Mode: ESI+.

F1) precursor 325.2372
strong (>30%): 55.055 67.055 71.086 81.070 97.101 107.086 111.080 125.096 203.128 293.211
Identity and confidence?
The ion is C19H33O4+. Confidence 0.99. RT 6.7 min.

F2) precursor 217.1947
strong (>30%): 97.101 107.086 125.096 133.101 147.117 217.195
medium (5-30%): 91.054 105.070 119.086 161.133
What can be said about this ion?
The ion is C16H25+. Confidence 0.98. RT 6.7 min.

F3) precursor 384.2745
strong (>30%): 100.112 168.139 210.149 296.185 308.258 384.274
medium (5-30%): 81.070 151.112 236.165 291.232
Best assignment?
The ion is C21H38NO5+. Confidence 0.96. RT 6.7 min.

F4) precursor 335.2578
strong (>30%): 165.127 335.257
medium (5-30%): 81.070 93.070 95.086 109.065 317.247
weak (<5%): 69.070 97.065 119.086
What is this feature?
The ion is C21H35O3+. Confidence 0.99. RT 6.7 min.

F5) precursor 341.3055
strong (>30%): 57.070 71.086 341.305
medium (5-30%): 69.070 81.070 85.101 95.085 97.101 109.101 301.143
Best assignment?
The ion is C21H41O3+. Confidence 1.00. RT 6.8 min.

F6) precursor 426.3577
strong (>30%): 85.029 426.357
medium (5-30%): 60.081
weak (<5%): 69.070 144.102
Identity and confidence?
The ion is C25H48NO4+. Likely class: Fatty Acyls. Confidence 1.00. RT 6.8 min.

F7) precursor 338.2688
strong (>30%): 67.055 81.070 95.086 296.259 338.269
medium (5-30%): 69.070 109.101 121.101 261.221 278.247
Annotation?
The ion is C20H36NO3+. Confidence 1.00. RT 6.8 min.

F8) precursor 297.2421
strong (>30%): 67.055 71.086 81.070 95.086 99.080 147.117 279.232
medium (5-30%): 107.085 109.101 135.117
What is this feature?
The ion is C18H33O3+. Confidence 1.00. RT 6.8 min.

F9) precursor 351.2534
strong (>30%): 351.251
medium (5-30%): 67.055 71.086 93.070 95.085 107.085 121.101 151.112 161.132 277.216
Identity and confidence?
The ion is C21H35O4+. Confidence 1.00. RT 6.8 min.

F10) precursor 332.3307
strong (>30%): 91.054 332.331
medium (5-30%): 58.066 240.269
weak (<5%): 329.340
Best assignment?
[M]+ of C23H42N: Benzyl-dimethyl-tetradecylammonium, CCCCCCCCCCCCCC[N+](C)(C)Cc1ccccc1, or an isomer much like it. Likely class: Benzene and substituted derivatives. Confidence 0.97. RT 6.9 min.
Ranked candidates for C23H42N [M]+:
- Benzyl-dimethyl-tetradecylammonium, CCCCCCCCCCCCCC[N+](C)(C)Cc1ccccc1 97%
- not listed 3%

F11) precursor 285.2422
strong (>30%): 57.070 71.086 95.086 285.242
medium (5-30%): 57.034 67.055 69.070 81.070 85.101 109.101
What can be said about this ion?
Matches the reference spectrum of MG 14:0: C17H34O4, ion [M+H-H2O]+. Class: monoacylglycerol. RT 6.9 min.

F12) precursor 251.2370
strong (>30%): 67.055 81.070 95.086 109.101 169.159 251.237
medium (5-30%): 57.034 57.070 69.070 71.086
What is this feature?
The ion is C17H31O+. Likely class: Organooxygen compounds. Confidence 1.00. RT 6.9 min.

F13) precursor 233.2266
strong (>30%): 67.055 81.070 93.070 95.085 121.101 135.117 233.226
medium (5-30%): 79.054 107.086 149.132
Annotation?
The ion is C17H29+. Confidence 1.00. RT 6.9 min.

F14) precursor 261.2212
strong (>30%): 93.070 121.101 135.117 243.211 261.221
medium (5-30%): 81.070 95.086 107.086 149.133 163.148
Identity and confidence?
The ion is C18H29O+. Confidence 1.00. RT 6.9 min.

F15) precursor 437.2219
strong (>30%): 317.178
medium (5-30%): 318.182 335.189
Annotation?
No annotation. RT 6.9 min.

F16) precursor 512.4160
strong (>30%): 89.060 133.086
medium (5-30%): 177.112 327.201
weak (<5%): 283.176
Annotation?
Likely formula C26H54O8 ([M+NH4]+, ion C26H58NO8+). Likely class: Organooxygen compounds. Confidence 0.96. RT 7.0 min.
Ranked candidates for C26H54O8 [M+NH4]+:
- Dodecylheptaglycol, CCCCCCCCCCCCOCCOCCOCCOCCOCCOCCOCCO 30%
- CCCCCCCCCCC(C)OCCOCCOCCOCCOCCOCCOCCO (in silico) 5%
- not listed 65%

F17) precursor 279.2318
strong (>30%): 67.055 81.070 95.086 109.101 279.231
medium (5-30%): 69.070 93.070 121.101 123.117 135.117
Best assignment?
The ion is C18H31O2+. Likely class: Fatty Acyls. Confidence 1.00. RT 7.0 min.

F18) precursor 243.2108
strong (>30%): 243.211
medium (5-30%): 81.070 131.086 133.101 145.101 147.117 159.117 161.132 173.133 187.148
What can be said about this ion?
The ion is C18H27+. Confidence 1.00. RT 7.0 min.

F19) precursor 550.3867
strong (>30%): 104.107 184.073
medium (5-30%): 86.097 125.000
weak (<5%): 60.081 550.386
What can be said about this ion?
Level 3: LPC 20:1 | C28H56NO7P | [M+H]+. RT 7.0 min.

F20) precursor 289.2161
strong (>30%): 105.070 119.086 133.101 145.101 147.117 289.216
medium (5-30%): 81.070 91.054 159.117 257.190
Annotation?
The ion is C19H29O2+. Confidence 1.00. RT 7.0 min.

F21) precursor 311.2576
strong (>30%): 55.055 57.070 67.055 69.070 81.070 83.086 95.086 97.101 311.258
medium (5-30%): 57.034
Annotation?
The ion is C19H35O3+. Likely class: Glycerolipids. Confidence 1.00. RT 7.0 min.

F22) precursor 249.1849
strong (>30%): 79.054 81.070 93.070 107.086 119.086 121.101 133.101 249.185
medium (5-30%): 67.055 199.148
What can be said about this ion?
The ion is C16H25O2+. Confidence 1.00. RT 7.0 min.

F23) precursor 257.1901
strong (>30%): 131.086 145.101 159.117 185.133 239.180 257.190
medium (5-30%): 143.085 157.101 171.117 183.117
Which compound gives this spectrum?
The ion is C18H25O+. Confidence 1.00. Possibly an in-source product of F20. RT 7.0 min.

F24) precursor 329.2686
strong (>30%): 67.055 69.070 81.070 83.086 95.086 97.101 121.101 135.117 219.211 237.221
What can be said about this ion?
Likely formula C19H36O4 ([M+H]+, ion C19H37O4+). Likely class: Glycerolipids. Confidence 0.97. RT 7.1 min.

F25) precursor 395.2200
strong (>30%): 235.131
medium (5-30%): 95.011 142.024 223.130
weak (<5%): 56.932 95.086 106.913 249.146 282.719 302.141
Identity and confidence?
Not annotated. RT 7.1 min.

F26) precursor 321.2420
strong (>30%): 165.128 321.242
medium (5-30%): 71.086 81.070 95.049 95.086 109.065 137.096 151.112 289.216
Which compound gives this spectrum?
The ion is C20H33O3+. Confidence 0.92. RT 7.1 min.
Ranked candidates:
- methyl (E)-9-(3-methyl-5-pentylfuran-2-yl)non-8-enoate, CCCCCc1cc(C)c(C=CCCCCCCC(=O)OC)o1 as [M+H]+ 27%
- methyl 9-hydroxy-9-(3-methyl-5-pentylfuran-2-yl)nonanoate, CCCCCc1cc(C)c(C(O)CCCCCCCC(=O)OC)o1 as [M+H-H2O]+ 6%
- not listed 67%

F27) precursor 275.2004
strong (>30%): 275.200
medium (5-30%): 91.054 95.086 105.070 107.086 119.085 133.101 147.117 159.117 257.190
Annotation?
The ion is C18H27O2+. Likely class: Fatty Acyls. Confidence 1.00. RT 7.1 min.

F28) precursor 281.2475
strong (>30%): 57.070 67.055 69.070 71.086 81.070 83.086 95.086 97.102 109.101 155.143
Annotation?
The ion is C18H33O2+. Confidence 1.00. RT 7.2 min.

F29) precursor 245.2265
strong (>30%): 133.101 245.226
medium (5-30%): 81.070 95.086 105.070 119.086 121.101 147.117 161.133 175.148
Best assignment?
The ion is C18H29+. Confidence 1.00. RT 7.2 min.

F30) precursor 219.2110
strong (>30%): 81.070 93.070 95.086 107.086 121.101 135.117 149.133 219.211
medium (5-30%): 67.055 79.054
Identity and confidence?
The ion is C16H27+. Confidence 1.00. RT 7.2 min.

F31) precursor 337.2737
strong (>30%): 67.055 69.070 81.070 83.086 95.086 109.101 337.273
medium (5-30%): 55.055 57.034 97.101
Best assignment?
The ion is C21H37O3+. Confidence 1.00. RT 7.3 min.

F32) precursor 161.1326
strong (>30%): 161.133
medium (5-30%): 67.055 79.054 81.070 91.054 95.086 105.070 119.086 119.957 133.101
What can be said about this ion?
The ion is C12H17+. Confidence 0.99. RT 7.3 min.

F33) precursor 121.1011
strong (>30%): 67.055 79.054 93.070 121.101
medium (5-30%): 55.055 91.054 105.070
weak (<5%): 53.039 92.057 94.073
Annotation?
The ion is C9H13+. Possibly formed in the source. Confidence 1.00. RT 7.3 min.

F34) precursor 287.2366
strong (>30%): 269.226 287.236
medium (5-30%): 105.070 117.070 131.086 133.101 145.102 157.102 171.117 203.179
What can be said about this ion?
The ion is C20H31O+. Confidence 1.00. RT 7.3 min.

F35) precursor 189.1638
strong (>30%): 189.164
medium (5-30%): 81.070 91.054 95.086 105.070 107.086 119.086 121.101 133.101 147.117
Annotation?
The ion is C14H21+. Confidence 1.00. RT 7.3 min.

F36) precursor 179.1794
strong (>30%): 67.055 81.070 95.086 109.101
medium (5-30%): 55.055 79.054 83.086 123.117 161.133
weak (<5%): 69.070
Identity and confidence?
The ion is C13H23+. Confidence 1.00. RT 7.3 min.

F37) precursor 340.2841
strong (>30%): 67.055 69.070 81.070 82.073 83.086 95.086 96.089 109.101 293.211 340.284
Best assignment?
The ion is C20H38NO3+. Confidence 0.99. RT 7.3 min.

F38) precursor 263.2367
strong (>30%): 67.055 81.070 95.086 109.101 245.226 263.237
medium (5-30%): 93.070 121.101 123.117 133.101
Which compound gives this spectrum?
The ion is C18H31O+. Likely class: Fatty Acyls. Confidence 1.00. RT 7.3 min.

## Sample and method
Source: Mus musculus
Instrument: Q Exactive
Material: ovary
Sex: female
Extract: methanol-water (1:1)
Method: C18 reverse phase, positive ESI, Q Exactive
Study: ABX 3D Mouse Plates 17-21
Accession: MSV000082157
